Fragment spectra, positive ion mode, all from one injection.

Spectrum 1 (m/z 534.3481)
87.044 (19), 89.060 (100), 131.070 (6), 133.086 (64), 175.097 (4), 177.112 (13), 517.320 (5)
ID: C23H52NO12+; most likely C23H48O12 as [M+NH4]+. No structure assigned. (p = 0.99). Retention 280 s.
Candidates for C23H48O12 [M+NH4]+, with the chance of each: CC(O)COCCOCCOCCOCCOCCOCCOCCOCCOCCOCCO 30%; COCCOCCOCCOCCOCCOCCOCCOCCOCCOCCOCCO 28%; OCCCOCCOCCOCCOCCOCCOCCOCCOCCOCCOCCO 12%; CC(CO)OCCOCCOCCOCCOCCOCCOCCOCCOCCOCCO (in silico) 3%; not listed 27%
Annotated peaks: m/z 87.044 C4H7O2+; m/z 89.060 C4H9O2+; m/z 131.070 C6H11O3+; m/z 133.086 C6H13O3+; m/z 175.097 C8H15O4+; m/z 177.112 C8H17O4+

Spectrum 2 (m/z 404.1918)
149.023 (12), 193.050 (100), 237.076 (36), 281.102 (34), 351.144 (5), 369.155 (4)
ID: C18H30NO9+; most likely C18H26O9 as [M+NH4]+. No structure assigned. (p = 0.98). Retention 331 s.
Annotated peaks: m/z 149.023 C8H5O3+; m/z 193.050 C10H9O4+; m/z 351.144 C18H23O7+ (2 H2O + NH3 lost); m/z 369.155 C18H25O8+ (H2O + NH3 lost)

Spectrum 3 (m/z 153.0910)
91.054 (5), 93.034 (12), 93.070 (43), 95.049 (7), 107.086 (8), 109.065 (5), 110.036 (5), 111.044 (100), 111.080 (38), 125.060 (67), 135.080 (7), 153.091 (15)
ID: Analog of 2-Methyl-5-(prop-1-en-2-yl)cyclohex-3-enone (C=C(C)C1C=CC(C)C(=O)C1); mass difference +1.9793, +O -CH2. Likely C9H12O2, observed as [M+H]+. Treat the relationship as a lead only. Retention 261 s.
Annotated peaks: m/z 91.054 C7H7+ (C2H6O2 lost); m/z 93.034 C6H5O+ (C3H8O lost); m/z 93.070 C7H9+ (C2H4O2 lost); m/z 95.049 C6H7O+ (C3H6O lost); m/z 107.086 C8H11+ (CH2O2 lost); m/z 109.065 C7H9O+ (C2H4O lost); m/z 111.044 C6H7O2+ (C3H6 lost); m/z 111.080 C7H11O+ (C2H2O lost); m/z 125.060 C7H9O2+ (C2H4 lost); m/z 135.080 C9H11O+ (H2O lost); m/z 153.091 C9H13O2+ (precursor)

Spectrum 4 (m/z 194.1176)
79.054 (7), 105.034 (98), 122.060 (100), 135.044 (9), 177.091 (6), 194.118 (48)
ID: C11H16NO2+; most likely C11H15NO2 as [M+H]+. No structure assigned. (p = 0.99). Retention 300 s.
Candidates for C11H15NO2 [M+H]+, with the chance of each: N-(1-hydroxy-2-methylpropan-2-yl)benzamide, CC(C)(CO)NC(=O)c1ccccc1 13%; (2-amino-2-methylpropyl) benzoate, CC(C)(N)COC(=O)c1ccccc1 9%; not listed 78%
Annotated peaks: m/z 79.054 C6H7+; m/z 105.034 C7H5O+ (C4H11NO lost); m/z 122.060 C7H8NO+ (C4H8O lost); m/z 135.044 C8H7O2+ (C3H9N lost); m/z 177.091 C11H13O2+ (NH3 lost); m/z 194.118 C11H16NO2+ (precursor)

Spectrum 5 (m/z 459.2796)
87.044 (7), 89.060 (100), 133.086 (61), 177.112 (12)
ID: decaethylene glycol, OCCOCCOCCOCCOCCOCCOCCOCCOCCOCCO; C20H42O11, [M+H]+. No standard was run. (p = 0.92). Retention 248 s.
Candidates for C20H42O11 [M+H]+, with the chance of each: decaethylene glycol, OCCOCCOCCOCCOCCOCCOCCOCCOCCOCCO 92%; not listed 8%
Annotated peaks: m/z 87.044 C4H7O2+; m/z 89.060 C4H9O2+ (piece *CCOCCO); m/z 133.086 C6H13O3+ (piece *CCOCCOCCO); m/z 177.112 C8H17O4+ (piece *CCOCCOCCOCCO)

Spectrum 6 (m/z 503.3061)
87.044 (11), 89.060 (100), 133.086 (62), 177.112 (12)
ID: Neutral formula C22H46O12 ([M+H]+); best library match undecaethylene glycol, SMILES OCCOCCOCCOCCOCCOCCOCCOCCOCCOCCOCCO. Retention 260 s.
Annotated peaks: m/z 87.044 C4H7O2+; m/z 89.060 C4H9O2+ (piece *CCOCCO); m/z 133.086 C6H13O3+ (piece *CCOCCOCCO); m/z 177.112 C8H17O4+ (piece *CCOCCOCCOCCO)

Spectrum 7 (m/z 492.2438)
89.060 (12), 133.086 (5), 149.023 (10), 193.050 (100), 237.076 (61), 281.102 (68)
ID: C22H38NO11+; most likely C22H34O11 as [M+NH4]+. No structure assigned. (p = 0.93). Retention 351 s.
Annotated peaks: m/z 89.060 C4H9O2+; m/z 133.086 C6H13O3+; m/z 149.023 C8H5O3+; m/z 193.050 C10H9O4+; m/z 237.076 C12H13O5+

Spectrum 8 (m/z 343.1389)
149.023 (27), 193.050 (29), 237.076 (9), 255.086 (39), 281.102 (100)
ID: C16H23O8+; most likely C16H22O8 as [M+H]+. No structure assigned. Class: Benzene and substituted derivatives. (p = 0.98). Retention 317 s.
Candidates for C16H22O8 [M+H]+, with the chance of each: bis[2-(2-hydroxyethoxy)ethyl] benzene-1,3-dicarboxylate, O=C(OCCOCCO)c1cccc(C(=O)OCCOCCO)c1 11%; bis[2-(2-hydroxyethoxy)ethyl] benzene-1,4-dicarboxylate, O=C(OCCOCCO)c1ccc(C(=O)OCCOCCO)cc1 10%; not listed 79%
Annotated peaks: m/z 149.023 C8H5O3+; m/z 193.050 C10H9O4+; m/z 237.076 C12H13O5+; m/z 255.086 C12H15O6+ (C4H8O2 lost); m/z 281.102 C14H17O6+ (C2H6O2 lost)

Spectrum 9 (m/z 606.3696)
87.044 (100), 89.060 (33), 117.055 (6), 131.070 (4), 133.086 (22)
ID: C26H56NO14+; most likely C26H52O14 as [M+NH4]+. No structure assigned. Class: Carboxylic acids and derivatives. (p = 1.00). Retention 320 s.
Candidates for C26H52O14 [M+NH4]+, with the chance of each: CC(=O)OCCOCCOCCOCCOCCOCCOCCOCCOCCOCCOCCOCCO (in silico) 23%; not listed 77%
Annotated peaks: m/z 87.044 C4H7O2+; m/z 89.060 C4H9O2+; m/z 117.055 C5H9O3+; m/z 131.070 C6H11O3+; m/z 133.086 C6H13O3+

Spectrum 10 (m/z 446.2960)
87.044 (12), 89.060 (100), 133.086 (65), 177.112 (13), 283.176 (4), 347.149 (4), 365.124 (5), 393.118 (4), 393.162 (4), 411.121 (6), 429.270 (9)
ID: C19H44NO10+; most likely C19H40O10 as [M+NH4]+. No structure assigned. (p = 0.99). Retention 258 s.
Candidates for C19H40O10 [M+NH4]+, with the chance of each: nonaethylene glycol monomethyl ether, COCCOCCOCCOCCOCCOCCOCCOCCOCCO 12%; CC(O)COCCOCCOCCOCCOCCOCCOCCOCCO 3%; not listed 85%
Annotated peaks: m/z 87.044 C4H7O2+; m/z 89.060 C4H9O2+; m/z 133.086 C6H13O3+; m/z 177.112 C8H17O4+; m/z 283.176 C12H27O7+; m/z 429.270 C19H41O10+ (NH3 lost)

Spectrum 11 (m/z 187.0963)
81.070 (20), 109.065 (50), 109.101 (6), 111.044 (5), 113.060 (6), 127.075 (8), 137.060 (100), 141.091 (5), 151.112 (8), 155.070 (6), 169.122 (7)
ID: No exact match. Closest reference: 2,6-Dimethoxy-4-methylphenol, COc1cc(C)cc(OC)c1O ([M+H]+ 169.0859), shifted by +18.0106 (+H2O). Ion formula C9H15O4+. Treat the relationship as a lead only. Retention 288 s.
Annotated peaks: m/z 81.070 C6H9+; m/z 109.065 C7H9O+ (C2H6O3 lost); m/z 113.060 C6H9O2+ (C3H6O2 lost); m/z 127.075 C7H11O2+ (C2H4O2 lost); m/z 137.060 C8H9O2+ (CH6O2 lost); m/z 155.070 C8H11O3+ (CH4O lost)

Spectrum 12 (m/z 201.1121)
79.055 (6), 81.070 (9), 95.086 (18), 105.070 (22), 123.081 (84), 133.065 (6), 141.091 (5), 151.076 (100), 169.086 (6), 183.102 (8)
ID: Level 3: related to the [M+H]+ ion of Cantharidin, CC12C(=O)OC(=O)C1(C)C1CCC2O1, with +H4 (+4.0313 Da). Formula C10H16O4, [M+H]+. The scaffold is a hypothesis. Retention 355 s.
Annotated peaks: m/z 79.055 C6H7+; m/z 81.070 C6H9+; m/z 95.086 C7H11+; m/z 105.070 C8H9+ (C2H8O4 lost); m/z 123.081 C8H11O+ (C2H6O3 lost); m/z 133.065 C9H9O+ (CH8O3 lost); m/z 141.091 C8H13O2+ (C2H4O2 lost); m/z 151.076 C9H11O2+ (CH6O2 lost); m/z 169.086 C9H13O3+ (CH4O lost); m/z 183.102 C10H15O3+ (H2O lost)

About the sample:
Source given for the study: environmental samples
Acquired on: Q Exactive
Material: reef water dissolved organic matter
Setting: coral reef
Study: Moorea2021 Diel PearlJam Recharge
Repository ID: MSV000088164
